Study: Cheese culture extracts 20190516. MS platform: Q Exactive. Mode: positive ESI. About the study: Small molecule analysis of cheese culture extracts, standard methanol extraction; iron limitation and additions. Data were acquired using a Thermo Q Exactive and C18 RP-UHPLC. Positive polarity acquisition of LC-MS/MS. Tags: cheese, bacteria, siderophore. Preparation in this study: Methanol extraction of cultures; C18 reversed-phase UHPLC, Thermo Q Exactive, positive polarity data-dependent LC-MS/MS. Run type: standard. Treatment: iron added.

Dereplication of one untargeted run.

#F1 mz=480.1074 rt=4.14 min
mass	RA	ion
88.0216	10	C3H6NS+
112.1125	15	C7H14N+
144.0841	13	C7H14NS+
178.0320	36	C9H8NOS+
190.0322	100	C10H8NOS+
222.0053	29	C10H8NOS2+
230.0676	23	C10H16NOS2+
238.0727	14	C12H16NS2+
272.1480	9	C17H22NS+
274.0573	11	C11H16NO3S2+
293.0415	54	C13H13N2O2S2+
322.6909	8
365.0988	19	C17H21N2O3S2+
480.1072	40	precursor
-> C21H26N3O4S3+; most likely C21H25N3O4S3 as [M+H]+. No structure assigned. Class: Carboxylic acids and derivatives.

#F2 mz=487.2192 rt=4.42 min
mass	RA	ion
91.8649	9
91.8699	9
137.0237	36	C7H5O3+
141.1025	8	C7H13N2O+
192.0653	9	C10H10NO3+
194.0816	100	C10H12NO3+
233.0928	18	C12H13N2O3+
277.1188	16	C14H17N2O4+
351.2019	10	C17H27N4O4+
434.2238	7
443.1922	18	C22H27N4O6+ (loss of C2H4O)
455.7575	7
469.4077	6
487.2198	36	precursor
-> C24H31N4O7+; most likely C24H30N4O7 as [M+H]+. No structure assigned. Class: Benzene and substituted derivatives.
Possible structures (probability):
CC1OC(c2cccc(O)c2O)=NC1C(=O)NCCCNCCCNC(=O)c1cccc(O)c1O as [M+H]+ (in silico) 0.19
CC(O)C(NC(=O)c1cccc(O)c1O)C(=O)NCCCNCCCNC(=O)c1cccc(O)c1O as [M+H-H2O]+ 0.06
other 0.75

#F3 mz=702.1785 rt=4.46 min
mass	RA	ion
137.0237	33	C7H5O3+
178.0495	9	C9H8NO3+
185.2216	7
206.0460	10	C10H8NO4+
224.0549	43	C10H10NO5+
238.0715	100	C11H12NO5+
244.0823	8	C10H14NO6+
323.7706	7
462.5402	7
592.3475	7
-> C31H32N3O16+; most likely C31H31N3O16 as [M+H]+. No structure assigned.
Possible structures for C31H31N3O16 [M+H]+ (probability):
COC(=O)C(COC(=O)C(COC(=O)C(CO)NC(=O)c1cccc(O)c1O)NC(=O)c1cccc(O)c1O)NC(=O)c1cccc(O)c1O (in silico) 0.22
other 0.78

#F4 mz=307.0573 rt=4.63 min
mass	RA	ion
58.9956	10	C2H3S+
71.0496	9	C4H7O+
85.0112	4	C4H5S+
86.9900	10	C3H3OS+
87.0265	75	C4H7S+
203.0275	56	C10H7N2OS+
219.9889	68	C10H6NOS2+ (loss of C4H9NO)
220.9913	6
222.0223	12
229.0441	5	C12H9N2OS+ (loss of C2H6OS)
261.0156	34	C12H9N2OS2+ (loss of C2H6O)
262.0179	5
289.0464	9	C14H13N2OS2+ (loss of H2O)
307.0577	100	precursor
-> C14H15N2O2S2+; most likely C14H14N2O2S2 as [M+H]+. No structure assigned.

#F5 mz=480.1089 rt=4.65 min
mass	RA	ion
190.0324	11	C10H8NOS+
205.0434	8	C10H9N2OS+
222.0045	57	C10H8NOS2+
275.0312	12	C13H11N2OS2+
276.0148	9
293.0416	100	C13H13N2O2S2+
294.0447	7
-> C21H26N3O4S3+; most likely C21H25N3O4S3 as [M+H]+. No structure assigned. Class: Carboxylic acids and derivatives.

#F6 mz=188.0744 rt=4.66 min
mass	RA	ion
70.0656	11	C4H8N+
73.0110	73	C3H5S+
88.9527	3
101.0057	28	C4H5OS+ (loss of C4H9NO)
119.0163	36	C4H7O2S+ (loss of C4H7N)
142.0686	84	C7H12NS+ (loss of CH2O2)
143.0716	5
188.0739	100	precursor
-> Ion formula C8H14NO2S+; adduct and structure open. Class: Carboxylic acids and derivatives. Possibly formed in the source.

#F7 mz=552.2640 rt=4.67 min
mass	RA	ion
69.0339	100	C4H5O+
87.0442	17	C4H7O2+
155.0704	42	C8H11O3+
173.0818	8	C8H13O4+
191.0930	6
241.1075	6	C12H17O5+
259.1216	28	C15H17NO3+•
260.1275	7
293.0984	18
-> Ion formula C24H42NO13+; adduct and structure open. Class: Carboxylic acids and derivatives.

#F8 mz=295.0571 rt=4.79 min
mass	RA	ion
70.9954	5	C3H3S+
114.0374	7	C5H8NS+
142.0323	19	C6H8NOS+
173.0712	9	C10H9N2O+
176.0199	6	C6H10NOS2+
190.0324	100	C10H8NOS+
191.0356	7
295.0575	67	precursor
-> C13H15N2O2S2+; most likely C13H14N2O2S2 as [M+H]+. No structure assigned.
Possible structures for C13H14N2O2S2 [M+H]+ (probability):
O=CC1CSC(C2CSC(c3ccccc3O)=N2)N1 (in silico) 0.20
other 0.80

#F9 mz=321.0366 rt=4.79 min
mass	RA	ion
73.0110	22	C3H5S+
81.9888	5
101.0058	9	C4H5OS+
203.0275	27	C10H7N2OS+
219.9885	49	C10H6NOS2+
260.1685	6
275.0303	39	C13H11N2OS2+ (loss of CH2O2)
290.8985	5
299.2051	6
307.1501	5
312.3721	5
321.0370	100	precursor
-> C14H13N2O3S2+; most likely C14H12N2O3S2 as [M+H]+. No structure assigned. Class: Carboxylic acids and derivatives.
Possible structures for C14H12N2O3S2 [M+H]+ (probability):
CC1(C(=O)O)CSC(c2csc(-c3ccccc3O)n2)=N1 (in silico) 0.15
other 0.85

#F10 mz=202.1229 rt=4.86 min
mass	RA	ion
57.0704	77	C4H9+
64.9777	8
85.0651	60	C5H9O+
150.8869	6
202.1228	100	precursor
-> Ion formula C13H16NO+; adduct and structure open.

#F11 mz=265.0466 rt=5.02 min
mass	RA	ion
84.9600	5
86.0061	12	C3H4NS+
99.0137	7
100.0216	62	C4H6NS+
112.0218	19	C5H6NS+
120.0445	7	C7H6NO+
137.0054	24	C7H5OS+
146.0093	21	C5H8NS2+
152.1365	5
180.0480	56	C9H10NOS+ (loss of C3H3NS)
185.1436	4
190.0324	7	C10H8NOS+ (loss of C2H5NS)
222.0031	5
265.0464	100	precursor
-> C12H13N2OS2+; most likely C12H12N2OS2 as [M+H]+. No structure assigned. Class: Phenols.
Possible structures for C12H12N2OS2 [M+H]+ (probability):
Oc1ccccc1C1=NC(C2N=CCS2)CS1 (in silico) 0.15
other 0.85

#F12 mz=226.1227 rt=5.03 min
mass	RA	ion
90.9769	16
91.0543	100	C7H7+
92.0574	5
148.0760	7	C9H10NO+ (loss of C6H6)
181.1015	6	C14H13+ (loss of CH3NO)
226.1234	16	precursor
-> Ion formula C15H16NO+; adduct and structure open.

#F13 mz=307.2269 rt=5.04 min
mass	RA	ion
81.0701	8	C6H9+
93.0699	7	C7H9+
95.0856	8	C7H11+
105.0700	7	C8H9+
107.0857	12	C8H11+
109.0649	16	C7H9O+
119.0857	7	C9H11+
163.1117	8	C11H15O+
165.1277	15	C11H17O+
251.1646	7	C15H23O3+ (loss of C4H8)
261.2215	15	C18H29O+ (loss of CH2O2)
289.2165	100	C19H29O2+ (loss of H2O)
290.2198	11
307.2269	37	precursor
-> Ion formula C19H31O3+; adduct and structure open.

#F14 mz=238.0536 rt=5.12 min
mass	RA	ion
58.9956	18	C2H3S+
84.9598	3
86.9902	43	C3H3OS+
91.8659	4
119.0163	62	C4H7O2S+
120.0446	51	C7H6NO+
149.9957	3
178.0324	20	C9H8NOS+ (loss of C2H4O2)
235.0654	3
238.0535	100	precursor
-> C11H12NO3S+; most likely C11H11NO3S as [M+H]+. No structure assigned. Class: Carboxylic acids and derivatives.
Possible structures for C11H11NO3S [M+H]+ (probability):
COC(=O)C1CSC(c2ccccc2O)=N1 0.46
other 0.54

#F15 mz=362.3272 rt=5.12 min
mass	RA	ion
70.0658	6	C4H8N+
80.9481	5
88.0760	9	C4H10NO+
89.0966	5	C5H13O+
137.0238	16
256.2639	64	C16H34NO+
257.2666	8
344.3148	7
362.3265	100	precursor
-> C20H44NO4+; most likely C20H43NO4 as [M+H]+. No structure assigned.
Possible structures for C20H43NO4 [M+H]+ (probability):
CCCCCCCCCCCCN(CCO)CCOCCOCCO (in silico) 0.15
CCCCCCCCCCCCN(CCOCCO)CCOCCO 0.06
other 0.79

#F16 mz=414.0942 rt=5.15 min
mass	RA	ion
100.0217	12	C4H6NS+
112.0217	67	C5H6NS+
120.0446	10	C7H6NO+
158.0095	100	C6H8NS2+
178.0323	50	C9H8NOS+
179.0393	9
180.0478	26	C9H10NOS+
190.0321	22	C10H8NOS+
201.0662	14	C11H9N2O2+
235.0549	13
243.0588	7	C13H11N2OS+
277.0469	66	C13H13N2OS2+
396.0852	15	C20H18N3O2S2+ (loss of H2O)
414.0944	29	precursor
-> C20H20N3O3S2+; most likely C20H19N3O3S2 as [M+H]+. No structure assigned.

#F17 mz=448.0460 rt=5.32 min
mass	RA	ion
74.9192	5
80.9482	6
144.1003	6
160.0432	6	C6H10NO2S+
212.0380	24	C9H10NO3S+
215.8919	5
219.9886	41	C10H6NOS2+
261.0155	74	C12H9N2OS2+
262.0190	9
267.1088	5
285.0698	47	C15H13N2O2S+
289.0103	100	C13H9N2O2S2+
386.0457	6	C18H16N3OS3+ (loss of CH2O3)
448.0504	7	precursor
-> C19H18N3O4S3+; most likely C19H17N3O4S3 as [M+H]+. No structure assigned.

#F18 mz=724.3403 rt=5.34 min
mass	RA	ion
69.0339	100	C4H5O+
87.0442	8	C4H7O2+
137.0236	12	C7H5O3+
141.1027	5
155.0704	54	C8H11O3+
156.0756	4
173.0813	9	C8H13O4+
194.0815	11	C10H12NO3+
241.1070	5	C12H17O5+
259.1186	7	C12H19O6+
277.1228	4	C19H17O2+
299.3458	4
345.1570	4
-> C32H54NO17+; most likely C32H50O17 as [M+NH4]+. No structure assigned. Class: Carboxylic acids and derivatives.
Possible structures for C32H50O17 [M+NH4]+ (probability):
CC(O)CC(=O)OC(C)CC(=O)OC(C)CC(=O)OC(C)CC(=O)OC(C)CC(=O)OC(C)CC(=O)OC(C)CC(=O)OC(C)CC(=O)O (in silico) 0.23
other 0.77

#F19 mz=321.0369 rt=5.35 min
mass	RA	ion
58.9955	23	C2H3S+
64.9778	4
80.9481	5
86.9902	31	C3H3OS+
119.0166	15	C4H7O2S+
141.9785	3	C5H4NS2+
170.9999	2
203.0276	53	C10H7N2OS+
204.0306	3
249.7284	2
261.0153	59	C12H9N2OS2+ (loss of C2H4O2)
262.0179	4
321.0365	100	precursor
-> C14H13N2O3S2+; most likely C14H12N2O3S2 as [M+H]+. No structure assigned. Class: Carboxylic acids and derivatives.
Possible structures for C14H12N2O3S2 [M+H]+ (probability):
COC(=O)C1CSC(c2csc(-c3ccccc3O)n2)=N1 0.51
COC(=O)C1CSC(C=Cc2nc3ccc(O)cc3s2)=N1 0.05
other 0.44

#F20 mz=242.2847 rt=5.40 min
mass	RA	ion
57.0707	13	C4H9+
71.0858	19	C5H11+
73.0111	6
85.0007	3
112.8750	3
116.1307	3
130.1597	10	C8H20N+
142.0694	5
242.2845	100	precursor
-> Ion formula C16H36N+; adduct and structure open. Class: Organonitrogen compounds.

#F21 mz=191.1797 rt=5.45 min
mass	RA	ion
69.0704	6	C5H9+
83.0859	16	C6H11+
93.0700	14	C7H9+ (loss of C7H14)
95.0214	6
95.0852	6	C7H11+ (loss of C7H12)
105.0701	9	C8H9+ (loss of C6H14)
107.0859	25	C8H11+ (loss of C6H12)
119.0854	9	C9H11+ (loss of C5H12)
121.1012	32	C9H13+ (loss of C5H10)
130.9134	5
133.0648	15
135.1170	100	C10H15+ (loss of C4H8)
149.1324	15	C11H17+ (loss of C3H6)
191.1797	30	precursor
-> Ion formula C14H23+; adduct and structure open.

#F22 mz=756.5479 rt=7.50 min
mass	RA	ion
89.0599	23	C4H9O2+
91.8675	5
133.0861	16	C6H13O3+
281.2477	100	C18H33O2+
282.2504	8
-> C38H78NO13+; most likely C38H74O13 as [M+NH4]+. No structure assigned.
Possible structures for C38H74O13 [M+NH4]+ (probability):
CCCCCCC=CCCCCCCCC(=O)OCCOCCOCCOCCOCCOCCOCCOCCOCCOCCOCCO (in silico) 0.10
CCCCCCC(O)CC=CCCCCCCCC(=O)OCCOCCOCCOCCOCCOCCOCCOCCOCCOCCO (in silico) 0.03
other 0.87

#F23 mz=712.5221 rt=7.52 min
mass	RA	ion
89.0600	20	C4H9O2+
133.0862	12	C6H13O3+
197.1719	5
281.2479	100	C18H33O2+
358.9310	5
473.0983	5
-> C36H74NO12+; most likely C36H70O12 as [M+NH4]+. No structure assigned. Class: Fatty Acyls.
Possible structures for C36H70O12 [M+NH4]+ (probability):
CCCCCCC(O)CC=CCCCCCCCC(=O)OCCOCCOCCOCCOCCOCCOCCOCCOCCO (in silico) 0.07
CCCCCCC=CCCCCCCCC(=O)OCCOCCOCCOCCOCCOCCOCCOCCOCCOCCO (in silico) 0.03
other 0.90

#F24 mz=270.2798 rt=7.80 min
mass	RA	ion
57.0705	18	C4H9+
62.0585	6
71.0860	28	C5H11+
80.9484	17
82.9453	13
129.9641	6
158.1545	27	C9H20NO+
224.2859	6
270.2799	100	precursor
-> C17H36NO+; most likely C17H35NO as [M+H]+. No structure assigned.
Possible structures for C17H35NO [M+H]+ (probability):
N,N-bis(2-ethylhexyl)formamide, CCCCC(CC)CN(C=O)CC(CC)CCCC 0.24
N-octylnonanamide, CCCCCCCCNC(=O)CCCCCCCC 0.06
N,N-dioctylformamide, CCCCCCCCN(C=O)CCCCCCCC 0.04
other 0.66

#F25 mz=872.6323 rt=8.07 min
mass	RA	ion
69.0704	5	C5H9+
81.0702	4	C6H9+
83.0858	4	C6H11+
87.0442	4	C4H7O2+
89.0600	33	C4H9O2+
133.0861	20	C6H13O3+
177.1126	4	C8H17O4+
309.2794	100	C20H37O2+
310.2830	9
-> C44H90NO15+; most likely C44H86O15 as [M+NH4]+. No structure assigned.
Possible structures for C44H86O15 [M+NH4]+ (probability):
CCCCCCCCC=CCCCCCCCC(=O)OCCOCCOCCOCCOCCOCCOCCOCCOCCOCCOCCOCCOCCO (in silico) 0.20
other 0.80

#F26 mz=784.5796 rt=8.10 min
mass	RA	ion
69.0703	4	C5H9+
83.0860	4	C6H11+
89.0599	26	C4H9O2+
133.0864	11	C6H13O3+
177.1127	5	C8H17O4+
309.2796	100	C20H37O2+
310.2836	9
-> C40H82NO13+; most likely C40H78O13 as [M+NH4]+. No structure assigned.
Possible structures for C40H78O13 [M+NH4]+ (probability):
CCCCCCCCC=CCCCCCCCC(=O)OCCOCCOCCOCCOCCOCCOCCOCCOCCOCCOCCO (in silico) 0.20
other 0.80

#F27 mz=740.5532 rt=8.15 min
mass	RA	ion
69.0703	4	C5H9+
89.0599	22	C4H9O2+
133.0861	13	C6H13O3+
309.2793	100	C20H37O2+
310.2828	12
-> C38H78NO12+; most likely C38H74O12 as [M+NH4]+. No structure assigned. Class: Fatty Acyls.
Possible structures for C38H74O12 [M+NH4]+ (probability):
CCCCCCCCC=CCCCCCCCC(=O)OCCOCCOCCOCCOCCOCCOCCOCCOCCOCCO (in silico) 0.22
other 0.78

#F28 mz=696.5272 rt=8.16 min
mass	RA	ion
69.0705	4	C5H9+
89.0599	15	C4H9O2+
133.0862	12	C6H13O3+
309.2793	100	C20H37O2+
310.2835	11
-> C36H74NO11+; most likely C36H70O11 as [M+NH4]+. No structure assigned. Class: Fatty Acyls.
Possible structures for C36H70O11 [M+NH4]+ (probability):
CCCCCCCCC=CCCCCCCCC(=O)OCCOCCOCCOCCOCCOCCOCCOCCOCCO 0.54
other 0.46

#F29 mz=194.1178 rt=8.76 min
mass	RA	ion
58.0657	18	C3H8N+
89.0600	11
135.0441	47	C8H7O2+ (loss of C3H9N)
163.0058	2
194.1177	100	precursor
-> C11H16NO2+; most likely C11H15NO2 as [M+H]+. No structure assigned.
Possible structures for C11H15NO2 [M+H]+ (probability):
1,3-Benzodioxolylbutanamine, CCC(N)Cc1ccc2c(c1)OCO2 0.25
3-[[ethyl(methyl)amino]methyl]benzoic acid, CCN(C)Cc1cccc(C(=O)O)c1 0.03
other 0.72

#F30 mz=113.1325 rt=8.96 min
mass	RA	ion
57.0705	100	C4H9+ (loss of C4H8)
71.0859	35	C5H11+ (loss of C3H6)
-> Ion formula C8H17+; adduct and structure open.

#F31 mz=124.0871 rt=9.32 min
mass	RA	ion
56.0501	2	C3H6N+ (loss of C3H4N2)
67.0547	2	C5H7+ (loss of CH3N3)
81.0451	2	C4H5N2+ (loss of C2H5N)
81.0703	2
82.0529	2
83.0606	10	C4H7N2+ (loss of C2H3N)
84.0447	4
84.0559	2	C3H6N3+ (loss of C3H4)
95.0600	1	C5H7N2+ (loss of CH3N)
95.0857	1
97.0652	1
97.0762	2	C5H9N2+ (loss of HCN)
107.0604	5	C6H7N2+ (loss of NH3)
124.0872	100	precursor
-> Ion formula C6H10N3+; adduct and structure open.

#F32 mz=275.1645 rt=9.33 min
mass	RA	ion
57.0704	79	C4H9+
65.0966	5
71.0859	100	C5H11+
85.1015	55	C6H13+
149.0237	69	C8H5O3+
221.2359	7
222.0465	7
228.9467	8
-> Ion formula C17H23O3+; adduct and structure open. Class: Benzene and substituted derivatives.

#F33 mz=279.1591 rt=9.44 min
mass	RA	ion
71.0860	5	C5H11+
109.0076	5
141.9966	5
143.9607	5
149.0236	100	C8H5O3+
167.0344	7	C8H7O4+
168.9926	5
200.2529	6
214.9087	6
219.0591	12
-> C16H23O4+; most likely C16H22O4 as [M+H]+. No structure assigned. Class: Benzene and substituted derivatives.
Possible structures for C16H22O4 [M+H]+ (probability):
Octyl hydrogen phthalate, CCCCCCCCOC(=O)c1ccccc1C(=O)O 0.44
Diisobutyl phthalate, CC(C)COC(=O)c1ccccc1C(=O)OCC(C)C 0.08
MEHP, CCCCC(CC)COC(=O)c1ccccc1C(=O)O 0.04
2-Methyl butyl propyl phthalate, CCCOC(=O)c1ccccc1C(=O)OCC(C)CC 0.03
other 0.41
